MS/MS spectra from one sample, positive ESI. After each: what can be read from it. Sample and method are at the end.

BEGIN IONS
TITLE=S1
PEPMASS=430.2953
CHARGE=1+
105.0700 4 C8H9+
119.0856 4 C9H11+
145.1012 3 C11H13+
161.1325 10 C12H17+
163.1482 6 C12H19+
170.1176 29 C9H16NO2+ (*c1c(O)c(C(C)CC)n(C)c1O)
182.1177 26 C10H16NO2+
196.0967 7 C10H14NO3+ (*C(=O)c1c(O)c(C(C)CC)n(C)c1O)
196.1335 7 C11H18NO2+
213.1638 5 C16H21+
214.1075 100 C10H16NO4+
215.1109 6
217.1949 4 C16H25+
224.1647 3 C13H22NO2+
225.1639 6 C17H21+
231.1744 3 C16H23O+
243.1746 4 C17H23O+
261.1850 4 C17H25O2+ (*C(=O)C1C2C(C)CC(C)CC2C=CC1C1(C)OC1C)
316.2271 7 C20H30NO2+
340.2270 10 C22H30NO2+
358.2377 11 C22H32NO3+ (*C1C=CC2CC(C)CC(C)C2C1C(=O)c1c(O)c(C(C)CC)n(C)c1O)
384.2897 5 C25H38NO2+
388.2845 5 C24H38NO3+
394.2740 17 C26H36NO2+
395.2782 3
412.2846 78 C26H38NO3+
413.2880 16
430.2951 14 C26H40NO4+ precursor
END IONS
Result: Level 2: C26H39NO4 | [M+H]+ | CCC(C)c1c(O)c(C(=O)C2C3C(C)CC(C)CC3C=CC2C2(C)OC2C)c(O)n1C. Elutes at 9.4 min.

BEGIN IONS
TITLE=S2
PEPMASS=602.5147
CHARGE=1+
62.0603 10 C2H8NO+
67.0544 6 C5H7+
69.0700 4 C5H9+
81.0700 9 C6H9+
83.0856 3
93.0700 3
95.0856 7 C7H11+
109.1013 4 C8H13+
121.1013 3
308.2948 100 C20H38NO+
309.2991 11
326.3054 9 C20H40NO2+
END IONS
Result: Best ion formula, uncertain: C38H68NO4+. Elutes at 9.4 min.

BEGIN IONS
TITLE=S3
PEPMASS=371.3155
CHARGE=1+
55.0545 5 C4H7+
57.0702 18 C4H9+ (*CCCC)
71.0856 24 C5H11+
83.0491 5 C5H7O+
101.0598 44 C5H9O2+
111.0441 57 C6H7O2+
129.0547 100 C6H9O3+
130.0580 4
147.0652 63 C6H11O4+
END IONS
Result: Neutral formula C22H42O4 ([M+H]+); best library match Di(2-ethylhexyl) adipate, SMILES CCCCC(CC)COC(=O)CCCCC(=O)OCC(CC)CCCC. Elutes at 9.4 min.

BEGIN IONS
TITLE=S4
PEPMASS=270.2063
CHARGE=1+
55.0546 8 C4H7+
57.0702 14 C4H9+
67.0544 4
69.0335 4
69.0700 19 C5H9+
71.0856 5 C5H11+
73.0648 13 C4H9O+
81.0699 10 C6H9+
83.0856 59 C6H11+
86.0601 27 C4H8NO+
93.0700 6 C7H9+
95.0856 31 C7H11+
97.0648 15 C6H9O+
97.1013 15 C7H13+
107.0856 13 C8H11+
109.1013 16 C8H13+
111.0806 17 C7H11O+
119.0854 3
121.1013 13
123.1167 13 C9H15+
135.1170 4 C10H15+
149.1325 21 C11H17+
153.1273 5 C10H17O+
165.0887 8
167.1431 100 C11H19O+
168.1465 6
228.2315 7
270.2069 27 C15H28NO3+ precursor
END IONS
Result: Ion formula C15H28NO3+; adduct and structure open. Elutes at 9.4 min.

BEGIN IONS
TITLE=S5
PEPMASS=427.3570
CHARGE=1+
55.0546 13 C4H7+
57.0702 12 C4H9+
69.0700 28 C5H9+
71.0856 6 C5H11+
81.0700 19 C6H9+
83.0856 59 C6H11+
93.0700 5 C7H9+
95.0491 6 C6H7O+
95.0856 16 C7H11+
97.1012 11 C7H13+
107.0855 7 C8H11+
109.1013 14 C8H13+
119.0856 5 C9H11+
121.1013 7
123.1169 7 C9H15+
133.1013 5 C10H13+
135.1169 9 C10H15+
147.1167 6 C11H15+
149.1324 7 C11H17+
159.1171 5 C12H15+
161.1324 10 C12H17+
163.1480 4 C12H19+
214.1075 10
349.2525 12
367.2628 14
409.2677 5
409.3494 9
427.3576 100 C29H47O2+ precursor
END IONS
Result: Ion C29H47O2+, likely [M+H]+ of C29H46O2; structure open. Likely class: Steroids and steroid derivatives. Elutes at 9.3 min.
Possible structures for C29H46O2 [M+H]+ (probability): 6-Hydroxystigmasta-4,22-dien-3-one, CCC(C=CC(C)C1CCC2C3CC(O)C4=CC(=O)CCC4(C)C3CCC12C)C(C)C (0.10); 7-Oxostigmasterol, CCC(C=CC(C)C1CCC2C3C(=O)C=C4CC(O)CCC4(C)C3CCC12C)C(C)C (0.10); CCC(C=CC(C)C1CCC2C3CC(=O)C4CC5OC5CC4(C)C3CCC12C)C(C)C (0.07); CCC(C=CC(C)C1CCC2C3CC=C4CC(O)CC(=O)C4(C)C3CCC12C)C(C)C (0.04); not listed (0.69)

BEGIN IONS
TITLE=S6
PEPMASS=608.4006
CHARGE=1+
58.0654 23 C3H8N+
67.0544 16 C5H7+
69.0700 11 C5H9+
81.0699 24 C6H9+
86.0601 13 C4H8NO+
95.0855 23 C7H11+
100.1120 18 C6H14N+
109.1012 15 C8H13+
114.0550 55 C5H8NO2+
157.0971 41 C7H13N2O2+
175.1078 13 C7H15N2O3+
177.0883 80
194.1176 100 C11H16NO2+
207.0990 42
210.1853 64 C13H24NO+
212.1281 12 C11H18NO3+
213.1600 16 C11H21N2O2+
271.1654 16 C13H23N2O4+
340.2231 12 C17H30N3O4+
368.2544 13 C19H34N3O4+
412.1568 13
437.3024 19 C24H41N2O5+
453.3070 75 C23H41N4O5+
465.1321 22
481.3016 68 C24H41N4O6+
531.3659 27 C30H49N3O5+•
532.3687 19
575.3913 13
END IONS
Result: Ion C31H54N5O7+, likely [M+H]+ of C31H53N5O7; structure open. Likely class: Peptidomimetics. Elutes at 9.3 min.

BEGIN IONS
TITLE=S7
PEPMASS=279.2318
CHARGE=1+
55.0545 4 C4H7+
67.0544 71 C5H7+
69.0700 10 C5H9+
81.0699 100 C6H9+
83.0855 7 C6H11+
93.0699 6 C7H9+
95.0855 91 C7H11+
96.0889 4
97.1012 5 C7H13+
107.0856 7 C8H11+
109.1012 66 C8H13+
121.1012 9
123.1168 51 C9H15+
133.1013 5 C10H13+
135.1169 8 C10H15+
137.1326 22 C10H17+
147.1167 5 C11H15+
149.0234 26
149.1326 5 C11H17+
151.1481 6 C11H19+
159.1171 5
173.1324 9
187.1482 6
195.1381 5 C12H19O2+
209.1534 6 C13H21O2+
223.1695 5 C14H23O2+
261.2216 7 C18H29O+
279.2318 77 C18H31O2+ precursor
END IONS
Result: Ion formula C18H31O2+; adduct and structure open. Elutes at 9.3 min.

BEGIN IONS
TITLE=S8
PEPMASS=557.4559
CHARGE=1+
55.0546 8 C4H7+
67.0544 62 C5H7+
69.0700 15 C5H9+
81.0699 100 C6H9+
83.0855 13 C6H11+
93.0699 13 C7H9+
95.0855 90 C7H11+
97.1012 9 C7H13+
105.0699 8 C8H9+
107.0855 13 C8H11+
109.1012 65 C8H13+
119.0856 12 C9H11+
121.1012 17
123.1168 48 C9H15+
131.0856 8 C10H11+
133.1012 12 C10H13+
135.1169 14 C10H15+
137.1325 21 C10H17+
145.1011 8 C11H13+
147.1168 14 C11H15+
149.1325 8 C11H17+
159.1167 8 C12H15+
161.1324 12 C12H17+
173.1325 11 C13H17+
187.1482 10 C14H19+
261.2215 6 C18H29O+
279.2318 50 C18H31O2+
557.4560 63 C36H61O4+ precursor
END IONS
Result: Ion formula C36H61O4+; adduct and structure open. Elutes at 9.3 min.

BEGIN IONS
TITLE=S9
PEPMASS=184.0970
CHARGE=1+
72.0809 5 C4H10N+
81.0699 4 C6H9+
97.0649 4 C6H9O+
114.9563 8
115.9642 6
116.9720 9
117.9798 11
118.9675 4
120.9650 5
121.1012 4
125.0598 25 C7H9O2+
132.9669 8
139.0755 33 C8H11O2+
139.9880 7
140.9958 5
141.0547 4 C7H9O3+
141.9834 14
142.0499 8 C6H8NO3+
142.0863 4 C7H12NO2+
142.9909 4
143.9810 5
155.9827 4
156.9907 4
157.0860 5 C8H13O3+
161.9696 6
166.0862 9 C9H12NO2+
167.0704 21 C9H11O3+
184.0969 100 C9H14NO3+ precursor
END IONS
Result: Ion formula C9H14NO3+; adduct and structure open. Elutes at 9.2 min.
Possible structures for C9H13NO3 [M+H]+ (probability): 3-Aipta, CC(=O)C1=C(O)C(C(C)C)NC1=O (0.10); not listed (0.90)

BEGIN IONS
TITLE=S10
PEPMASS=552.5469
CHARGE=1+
57.0702 3
72.0809 3
85.1012 3
113.0961 4 C7H13O+
156.1384 6 C9H18NO+
170.1540 82 C10H20NO+
171.1575 4
184.1697 3
366.3728 7 C24H48NO+
552.5477 100 C34H70N3O2+ precursor
END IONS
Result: Ion C34H70N3O2+, likely [M+H]+ of C34H69N3O2; structure open. Elutes at 9.2 min.
Possible structures for C34H69N3O2 [M+H]+ (probability): CCCCCCCCCCCCCCCCCCCC(=O)NCCCCNCCCNC(=O)CCCCCC (in silico) (0.12); not listed (0.88)

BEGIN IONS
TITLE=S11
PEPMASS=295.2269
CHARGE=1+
55.0546 14 C4H7+
57.0702 17 C4H9+
59.0494 29 C3H7O+
67.0544 33 C5H7+
69.0700 23 C5H9+
71.0857 35 C5H11+
79.0542 18 C6H7+
81.0699 45 C6H9+
83.0855 21 C6H11+
93.0700 31 C7H9+
95.0856 32 C7H11+
97.1012 14 C7H13+
99.0805 29 C6H11O+
105.0701 14 C8H9+
107.0856 26 C8H11+
109.1013 26 C8H13+
121.1011 24
125.0959 18 C8H13O+
133.1015 16 C10H13+
135.1171 26 C10H15+
147.1169 18 C11H15+
149.1325 17 C11H17+
151.1117 35 C10H15O+
161.1327 17 C12H17+
165.1273 13 C11H17O+
179.1431 25 C12H19O+
277.2162 100 C18H29O2+
295.2271 31 C18H31O3+ precursor
END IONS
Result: Ion formula C18H31O3+; adduct and structure open. Elutes at 9.4 min.

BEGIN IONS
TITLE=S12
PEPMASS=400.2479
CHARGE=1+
79.0542 7 C6H7+
81.0699 11 C6H9+
84.0444 13 C4H6NO+
93.0699 8 C7H9+
95.0856 9 C7H11+
105.0699 20 C8H9+
107.0855 18 C8H11+
109.1012 7 C8H13+
119.0856 9 C9H11+
121.1012 7
131.0856 7 C10H11+
133.1011 7 C10H13+
145.1012 29 C11H13+
152.0342 8 C7H6NO3+
156.0656 6 C7H10NO3+
159.1167 13 C12H15+
163.1481 7 C12H19+
178.0863 13 C10H12NO2+
182.0813 9 C9H12NO3+
188.0554 11
196.0969 37 C10H14NO3+
200.0919 9
201.1638 100 C15H21+
202.1671 9
229.1952 7
332.1860 7 C19H26NO4+
382.2362 21
400.2466 39 C24H34NO4+ precursor
END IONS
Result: [M+H]+ of Altersetin (C24H33NO4); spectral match. CC=CC=CC1C=CC2CC(C)CCC2C1(C)C(O)=C1C(=O)C(C(C)O)N=C1O Ambiguous: CC=CC=CC1C=CC2CC(C)CCC2C1(C)C(=O)c1c(O)[nH]c(C(C)O)c1O fits too. Elutes at 9.3 min.

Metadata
Sample origin: Alternaria
Mass spectrometer: Q Exactive
Preparation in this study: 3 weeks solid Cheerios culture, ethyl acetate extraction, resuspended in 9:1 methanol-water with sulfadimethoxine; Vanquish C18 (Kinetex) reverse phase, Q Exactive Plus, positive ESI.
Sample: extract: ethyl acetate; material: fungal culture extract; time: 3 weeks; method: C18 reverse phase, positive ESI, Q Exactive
Title: Chemical and Genetic Fungal Diversity
